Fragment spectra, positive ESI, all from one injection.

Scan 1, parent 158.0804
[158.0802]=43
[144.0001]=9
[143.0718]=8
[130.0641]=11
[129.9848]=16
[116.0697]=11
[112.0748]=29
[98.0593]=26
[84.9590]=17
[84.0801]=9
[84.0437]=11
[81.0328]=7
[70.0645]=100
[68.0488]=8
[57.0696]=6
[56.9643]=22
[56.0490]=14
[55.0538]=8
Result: The ion is C7H12NO3+. Eluted at 5.7 min.
Annotated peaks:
- 158.0802: precursor
- 116.0697: C5H10NO2+ (C2H2O lost)
- 112.0748: C6H10NO+ (CH2O2 lost)
- 98.0593: C5H8NO+ (C2H4O2 lost)
- 84.0801: C5H10N+ (C2H2O3 lost)
- 84.0437: C4H6NO+ (C3H6O2 lost)
- 81.0328: C5H5O+ (C2H7NO2 lost)
- 70.0645: C4H8N+ (C3H4O3 lost)
- 68.0488: C4H6N+ (C3H6O3 lost)
- 57.0696: C4H9+
- 56.0490: C3H6N+
- 55.0538: C4H7+

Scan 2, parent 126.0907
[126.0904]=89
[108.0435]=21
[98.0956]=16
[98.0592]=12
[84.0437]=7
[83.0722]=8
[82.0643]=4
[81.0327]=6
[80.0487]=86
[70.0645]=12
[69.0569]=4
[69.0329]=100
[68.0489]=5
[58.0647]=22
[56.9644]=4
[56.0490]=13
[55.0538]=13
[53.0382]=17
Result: The ion is C7H12NO+. Eluted at 5.7 min.
Annotated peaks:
- 126.0904: precursor
- 98.0956: C6H12N+ (CO lost)
- 98.0592: C5H8NO+ (C2H4 lost)
- 84.0437: C4H6NO+ (C3H6 lost)
- 81.0327: C5H5O+ (C2H7N lost)
- 80.0487: C5H6N+ (C2H6O lost)
- 70.0645: C4H8N+ (C3H4O lost)
- 69.0329: C4H5O+ (C3H7N lost)
- 68.0489: C4H6N+ (C3H6O lost)
- 58.0647: C3H8N+ (C4H4O lost)
- 56.0490: C3H6N+ (C4H6O lost)
- 55.0538: C4H7+ (C3H5NO lost)
- 53.0382: C4H5+ (C3H7NO lost)

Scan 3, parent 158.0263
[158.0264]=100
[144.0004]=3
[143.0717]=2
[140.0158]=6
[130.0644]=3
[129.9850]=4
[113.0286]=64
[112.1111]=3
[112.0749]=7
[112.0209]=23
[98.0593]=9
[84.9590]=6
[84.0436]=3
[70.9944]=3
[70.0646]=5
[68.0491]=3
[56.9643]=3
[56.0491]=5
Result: Ion C6H8NO2S+, likely [M+H]+ of C6H7NO2S; structure open. Eluted at 5.8 min.
Chance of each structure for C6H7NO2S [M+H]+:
- Cc1ncsc1CC(=O)O (41%)
- none of these (59%)
Annotated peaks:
- 158.0264: precursor
- 140.0158: C6H6NOS+ (H2O lost)
- 112.0209: C5H6NS+ (CH2O2 lost)
- 98.0593: C5H8NO+ (COS lost)
- 84.0436: C4H6NO+ (C2H2OS lost)
- 70.9944: C3H3S+ (C3H5NO2 lost)
- 70.0646: C4H8N+ (C2O2S lost)
- 68.0491: C4H6N+ (C2H2O2S lost)
- 56.0491: C3H6N+

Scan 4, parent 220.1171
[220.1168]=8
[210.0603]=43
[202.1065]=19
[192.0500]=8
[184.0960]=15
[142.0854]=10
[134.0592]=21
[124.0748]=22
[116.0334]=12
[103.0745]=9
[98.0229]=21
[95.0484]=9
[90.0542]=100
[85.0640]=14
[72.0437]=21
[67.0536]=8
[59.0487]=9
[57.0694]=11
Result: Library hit: pantothenic acid; C9H17NO5; [M+H]+; CC(C)(CO)C(O)C(=O)NCCC(=O)O. Eluted at 5.9 min.
Annotated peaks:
- 220.1168: precursor
- 202.1065: C9H16NO4+ (H2O lost)
- 184.0960: C9H14NO3+ (2 H2O lost)
- 142.0854: C7H12NO2+ (C2H6O3 lost)
- 124.0748: C7H10NO+ (C2H8O4 lost)
- 116.0334: C4H6NO3+ from *C(=O)NCCC(=O)O
- 103.0745: C5H11O2+ from *C(O)C(C)(C)CO
- 98.0229: C4H4NO2+
- 95.0484: C6H7O+
- 90.0542: C3H8NO2+
- 85.0640: C5H9O+
- 72.0437: C3H6NO+
- 67.0536: C5H7+
- 59.0487: C3H7O+
- 57.0694: C4H9+

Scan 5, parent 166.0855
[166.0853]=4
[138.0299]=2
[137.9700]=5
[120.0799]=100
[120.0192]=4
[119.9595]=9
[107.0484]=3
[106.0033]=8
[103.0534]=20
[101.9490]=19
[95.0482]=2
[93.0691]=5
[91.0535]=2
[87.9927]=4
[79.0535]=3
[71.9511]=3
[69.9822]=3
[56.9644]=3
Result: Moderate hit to Phenylalanine, c1ccc(CC(N)C(=O)O)cc1; C9H11NO2 as [M+H]+. The formula is firmer than the structure. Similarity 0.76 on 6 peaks. Eluted at 5.9 min.
Annotated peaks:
- 166.0853: precursor
- 120.0799: C8H10N+ (CH2O2 lost)
- 107.0484: C7H7O+ (C2H5NO lost)
- 103.0534: C8H7+ (CH5NO2 lost)
- 95.0482: C6H7O+ (C3H5NO lost)
- 93.0691: C7H9+ (C2H3NO2 lost)
- 91.0535: C7H7+ (C2H5NO2 lost)
- 79.0535: C6H7+ (C3H5NO2 lost)

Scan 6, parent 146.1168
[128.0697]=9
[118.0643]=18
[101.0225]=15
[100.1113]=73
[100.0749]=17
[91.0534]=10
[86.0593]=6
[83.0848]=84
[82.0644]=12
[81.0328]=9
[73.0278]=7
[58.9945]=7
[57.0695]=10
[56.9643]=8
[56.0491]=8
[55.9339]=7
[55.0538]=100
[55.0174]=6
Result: The ion is C7H16NO2+. Eluted at 5.9 min.
Annotated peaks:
- 100.1113: C6H14N+ (CH2O2 lost)
- 100.0749: C5H10NO+ (C2H6O lost)
- 86.0593: C4H8NO+ (C3H8O lost)
- 83.0848: C6H11+ (CH5NO2 lost)
- 82.0644: C5H8N+ (C2H8O2 lost)
- 73.0278: C3H5O2+ (C4H11N lost)
- 57.0695: C4H9+ (C3H7NO2 lost)
- 56.0491: C3H6N+ (C4H10O2 lost)
- 55.0538: C4H7+ (C3H9NO2 lost)
- 55.0174: C3H3O+ (C4H13NO lost)

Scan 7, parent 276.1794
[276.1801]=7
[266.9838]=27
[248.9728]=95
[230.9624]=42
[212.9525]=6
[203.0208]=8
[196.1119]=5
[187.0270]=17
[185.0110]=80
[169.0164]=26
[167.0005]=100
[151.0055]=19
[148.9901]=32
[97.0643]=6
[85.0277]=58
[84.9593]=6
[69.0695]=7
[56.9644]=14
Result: acylcarnitine; CAR 6:0;O; C13H25NO5; [M+H]+. Only the carbons, unsaturation and extra oxygens of the chain are known. Eluted at 6.0 min.
Annotated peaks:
- 276.1801: precursor
- 97.0643: C6H9O+
- 85.0277: C4H5O2+
- 69.0695: C5H9+

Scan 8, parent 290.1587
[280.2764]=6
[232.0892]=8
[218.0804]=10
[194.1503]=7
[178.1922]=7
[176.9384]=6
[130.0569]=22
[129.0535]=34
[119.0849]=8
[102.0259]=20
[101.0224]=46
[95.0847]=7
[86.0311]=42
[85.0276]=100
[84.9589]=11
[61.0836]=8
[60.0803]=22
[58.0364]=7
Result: Level 3: CAR 6:1;O2 | C13H23NO6 | [M+H]+. The places of the oxygens and of any double bond are not determined. Eluted at 6.1 min.
Annotated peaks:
- 129.0535: C6H9O3+
- 119.0849: C9H11+
- 101.0224: C4H5O3+
- 95.0847: C7H11+
- 85.0276: C4H5O2+
- 60.0803: C3H10N+

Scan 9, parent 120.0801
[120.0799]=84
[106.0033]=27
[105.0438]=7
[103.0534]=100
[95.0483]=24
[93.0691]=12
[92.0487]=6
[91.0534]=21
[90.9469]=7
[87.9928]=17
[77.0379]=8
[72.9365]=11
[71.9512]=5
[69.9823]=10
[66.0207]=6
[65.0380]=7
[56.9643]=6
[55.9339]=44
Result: The ion is C8H10N+. Eluted at 6.1 min.
Annotated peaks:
- 120.0799: precursor
- 103.0534: C8H7+ (NH3 lost)
- 93.0691: C7H9+ (HCN lost)
- 92.0487: C6H6N+ (C2H4 lost)
- 91.0534: C7H7+ (CH3N lost)
- 77.0379: C6H5+ (C2H5N lost)
- 65.0380: C5H5+ (C3H5N lost)

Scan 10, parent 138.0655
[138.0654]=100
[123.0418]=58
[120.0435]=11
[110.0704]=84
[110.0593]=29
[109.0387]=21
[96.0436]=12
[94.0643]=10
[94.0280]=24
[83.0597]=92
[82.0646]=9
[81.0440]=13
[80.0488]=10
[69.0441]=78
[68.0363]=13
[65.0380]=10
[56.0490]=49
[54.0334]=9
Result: Ion C6H8N3O+, likely [M+H]+ of C6H7N3O; structure open. Eluted at 6.1 min.
Annotated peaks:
- 138.0654: precursor
- 123.0418: C5H5N3O+•
- 110.0704: C5H8N3+ (CO lost)
- 109.0387: C5H5N2O+ (CH3N lost)
- 96.0436: C5H6NO+ (CH2N2 lost)
- 94.0280: C5H4NO+ (CH4N2 lost)
- 83.0597: C4H7N2+ (C2HNO lost)
- 82.0646: C5H8N+ (CN2O lost)
- 81.0440: C4H5N2+ (C2H3NO lost)
- 80.0488: C5H6N+ (CH2N2O lost)
- 69.0441: C3H5N2+ (C3H3NO lost)
- 65.0380: C5H5+ (CH3N3O lost)
- 56.0490: C3H6N+ (C3H2N2O lost)
- 54.0334: C3H4N+ (C3H4N2O lost)

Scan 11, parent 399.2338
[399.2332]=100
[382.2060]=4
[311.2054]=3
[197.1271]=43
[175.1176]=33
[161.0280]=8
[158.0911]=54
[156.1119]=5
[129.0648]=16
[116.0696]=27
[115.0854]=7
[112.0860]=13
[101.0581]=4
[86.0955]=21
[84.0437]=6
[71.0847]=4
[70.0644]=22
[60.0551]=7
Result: C17H30N6O5, seen as [M+H]+. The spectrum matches Pyroglutamylisoleucylarginine, CCC(C)C(NC(=O)C1CCC(=O)N1)C(=O)NC(CCCN=C(N)N)C(=O)O (MSI level 2). Regioisomers cannot be ruled out by MS2. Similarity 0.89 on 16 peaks. Eluted at 6.1 min.
Annotated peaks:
- 399.2332: precursor
- 382.2060: C17H28N5O5+ (NH3 lost)
- 311.2054: C15H27N4O3+ (C2H4N2O2 lost)
- 197.1271: C10H17N2O2+
- 175.1176: C6H15N4O2+
- 158.0911: C6H12N3O2+
- 156.1119: C7H14N3O+
- 129.0648: C5H9N2O2+
- 116.0696: C5H10NO2+
- 115.0854: C5H11N2O+
- 112.0860: C5H10N3+
- 86.0955: C5H12N+
- 84.0437: C4H6NO+
- 70.0644: C4H8N+

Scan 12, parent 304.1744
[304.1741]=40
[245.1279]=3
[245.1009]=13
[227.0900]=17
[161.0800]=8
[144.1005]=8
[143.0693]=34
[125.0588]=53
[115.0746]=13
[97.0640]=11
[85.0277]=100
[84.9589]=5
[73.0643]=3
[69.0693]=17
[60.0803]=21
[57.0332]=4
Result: acylcarnitine; CAR 7:1;O2; C14H25NO6; [M+H]+. Eluted at 6.2 min.
Annotated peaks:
- 304.1741: precursor
- 245.1009: C11H17O6+ (C3H9N lost)
- 227.0900: C11H15O5+ (C3H11NO lost)
- 161.0800: C7H13O4+
- 144.1005: C7H14NO2+
- 143.0693: C7H11O3+
- 125.0588: C7H9O2+
- 115.0746: C6H11O2+
- 97.0640: C6H9O+
- 85.0277: C4H5O2+
- 69.0693: C5H9+
- 60.0803: C3H10N+

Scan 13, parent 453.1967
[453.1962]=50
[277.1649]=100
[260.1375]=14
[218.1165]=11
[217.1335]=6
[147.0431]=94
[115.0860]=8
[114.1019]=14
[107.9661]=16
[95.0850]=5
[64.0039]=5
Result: Ion C20H29N4O8+, likely [M+H]+ of C20H28N4O8; structure open. Eluted at 6.2 min.
Chance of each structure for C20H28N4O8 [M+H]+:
- N=C(N)NCCCCNC(=O)C=Cc1ccc(OC2OC(C(=O)O)C(O)C(O)C2O)cc1 (in silico) (16%)
- none of these (84%)
Annotated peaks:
- 453.1962: precursor
- 277.1649: C16H23NO3+•
- 260.1375: C14H18N3O2+
- 218.1165: C13H16NO2+
- 147.0431: C9H7O2+
- 115.0860: C5H11N2O+
- 114.1019: C5H12N3+
- 95.0850: C7H11+

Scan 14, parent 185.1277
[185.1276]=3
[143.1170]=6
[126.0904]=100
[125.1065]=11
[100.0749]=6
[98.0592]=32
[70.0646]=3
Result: The ion is C9H17N2O2+. Eluted at 6.3 min.
Annotated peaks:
- 185.1276: precursor
- 143.1170: C7H15N2O+ (C2H2O lost)
- 126.0904: C7H12NO+ (C2H5NO lost)
- 125.1065: C7H13N2+ (C2H4O2 lost)
- 100.0749: C5H10NO+ (C4H7NO lost)
- 98.0592: C5H8NO+ (C4H9NO lost)

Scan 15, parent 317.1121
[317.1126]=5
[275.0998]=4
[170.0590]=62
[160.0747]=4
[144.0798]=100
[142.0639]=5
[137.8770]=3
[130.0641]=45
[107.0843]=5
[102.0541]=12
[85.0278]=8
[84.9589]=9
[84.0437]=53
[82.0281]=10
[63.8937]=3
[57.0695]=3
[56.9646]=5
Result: The ion is C16H17N2O5+. Likely class: Carboxylic acids and derivatives. Eluted at 6.3 min.
Chance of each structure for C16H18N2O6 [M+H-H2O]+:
- O=C(O)CCC(NC(=O)C(O)Cc1c[nH]c2ccccc12)C(=O)O (in silico) (16%)
- O=C(O)CCC(NC(Cc1c[nH]c2ccccc12)C(=O)O)C(=O)O (3%)
- none of these (81%)
Annotated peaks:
- 317.1126: precursor
- 170.0590: C11H8NO+
- 144.0798: C10H10N+
- 142.0639: C10H8N+
- 130.0641: C9H8N+
- 107.0843: C8H11+
- 102.0541: C4H8NO2+
- 85.0278: C4H5O2+
- 84.0437: C4H6NO+
- 82.0281: C4H4NO+

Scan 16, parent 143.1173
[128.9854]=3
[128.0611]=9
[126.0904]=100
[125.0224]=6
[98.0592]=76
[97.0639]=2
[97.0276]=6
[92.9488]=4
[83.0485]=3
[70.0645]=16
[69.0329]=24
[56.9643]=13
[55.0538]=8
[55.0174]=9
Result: The ion is C7H15N2O+. Eluted at 6.3 min.
Annotated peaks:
- 126.0904: C7H12NO+ (NH3 lost)
- 98.0592: C5H8NO+ (C2H7N lost)
- 70.0645: C4H8N+ (C3H7NO lost)
- 69.0329: C4H5O+ (C3H10N2 lost)
- 55.0538: C4H7+ (C3H8N2O lost)
- 55.0174: C3H3O+ (C4H12N2 lost)

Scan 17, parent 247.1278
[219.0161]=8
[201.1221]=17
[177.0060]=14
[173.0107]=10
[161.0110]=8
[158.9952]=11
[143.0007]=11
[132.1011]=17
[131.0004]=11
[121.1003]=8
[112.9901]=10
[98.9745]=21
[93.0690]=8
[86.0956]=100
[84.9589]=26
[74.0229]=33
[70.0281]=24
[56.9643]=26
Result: Ion C10H19N2O5+, likely [M+H]+ of C10H18N2O5; structure open. Eluted at 6.4 min.
Chance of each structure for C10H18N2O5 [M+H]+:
- beta-Aspartylleucine, CC(C)CC(NC(=O)CC(N)C(=O)O)C(=O)O (18%)
- Leu-Asp, CC(C)CC(N)C(=O)NC(CC(=O)O)C(=O)O (5%)
- none of these (77%)
Annotated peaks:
- 201.1221: C9H17N2O3+ (CH2O2 lost)
- 132.1011: C6H14NO2+
- 121.1003: C9H13+
- 93.0690: C7H9+
- 86.0956: C5H12N+
- 74.0229: C2H4NO2+
- 70.0281: C3H4NO+

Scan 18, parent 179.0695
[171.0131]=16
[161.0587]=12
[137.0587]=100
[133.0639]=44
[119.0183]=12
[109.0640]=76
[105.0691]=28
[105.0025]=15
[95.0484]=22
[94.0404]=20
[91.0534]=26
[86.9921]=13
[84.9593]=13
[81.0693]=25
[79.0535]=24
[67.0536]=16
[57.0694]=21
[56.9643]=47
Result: The ion is C10H11O3+. Eluted at 6.4 min.
Annotated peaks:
- 161.0587: C10H9O2+ (H2O lost)
- 137.0587: C8H9O2+ (C2H2O lost)
- 133.0639: C9H9O+ (CH2O2 lost)
- 109.0640: C7H9O+ (C3H2O2 lost)
- 105.0691: C8H9+ (C2H2O3 lost)
- 95.0484: C6H7O+ (C4H4O2 lost)
- 94.0404: C6H6O+•
- 91.0534: C7H7+ (C3H4O3 lost)
- 81.0693: C6H9+ (C4H2O3 lost)
- 79.0535: C6H7+
- 67.0536: C5H7+

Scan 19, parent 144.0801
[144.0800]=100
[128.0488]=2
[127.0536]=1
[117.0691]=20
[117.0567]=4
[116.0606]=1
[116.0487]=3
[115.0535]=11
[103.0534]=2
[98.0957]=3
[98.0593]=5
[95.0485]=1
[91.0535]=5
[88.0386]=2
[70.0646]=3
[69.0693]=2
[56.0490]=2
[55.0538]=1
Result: The ion is C10H10N+. Eluted at 6.5 min.
Annotated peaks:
- 144.0800: precursor
- 128.0488: C9H6N+ (CH4 lost)
- 127.0536: C10H7+ (NH3 lost)
- 117.0691: C9H9+ (HCN lost)
- 117.0567: C8H7N+•
- 116.0487: C8H6N+ (C2H4 lost)
- 115.0535: C9H7+ (CH3N lost)
- 103.0534: C8H7+ (C2H3N lost)
- 91.0535: C7H7+ (C3H3N lost)
- 56.0490: C3H6N+ (C7H4 lost)
- 55.0538: C4H7+ (C6H3N lost)

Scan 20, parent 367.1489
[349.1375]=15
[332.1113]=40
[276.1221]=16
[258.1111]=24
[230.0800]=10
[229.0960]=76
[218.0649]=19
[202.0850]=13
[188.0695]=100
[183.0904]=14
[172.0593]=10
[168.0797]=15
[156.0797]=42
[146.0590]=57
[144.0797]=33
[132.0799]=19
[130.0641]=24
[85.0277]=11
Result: Formula C17H22N2O7, ion [M+H]+. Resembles 1-beta-D-Glucopyranosyl-L-tryptophan (NC(Cc1cn(C2OC(CO)C(O)C(O)C2O)c2ccccc12)C(=O)O) but not peak for peak; possibly an isomer. Eluted at 6.5 min.
Annotated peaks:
- 332.1113: C17H18NO6+ (H2O + NH3 lost)
- 258.1111: C15H16NO3+
- 230.0800: C13H12NO3+
- 229.0960: C13H13N2O2+
- 218.0649: C8H12NO6+
- 202.0850: C12H12NO2+
- 188.0695: C11H10NO2+
- 183.0904: C12H11N2+
- 172.0593: C7H10NO4+
- 168.0797: C12H10N+
- 156.0797: C11H10N+
- 146.0590: C9H8NO+
- 144.0797: C10H10N+
- 132.0799: C9H10N+
- 130.0641: C9H8N+
- 85.0277: C4H5O2+

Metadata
Organism: Homo sapiens
Acquired on: Orbitrap Fusion Lumos
Material: plasma (NIST SRM 1950)
Method: C18 HSS T3, positive mode
Extract: cold ethanol protein precipitation
Dataset: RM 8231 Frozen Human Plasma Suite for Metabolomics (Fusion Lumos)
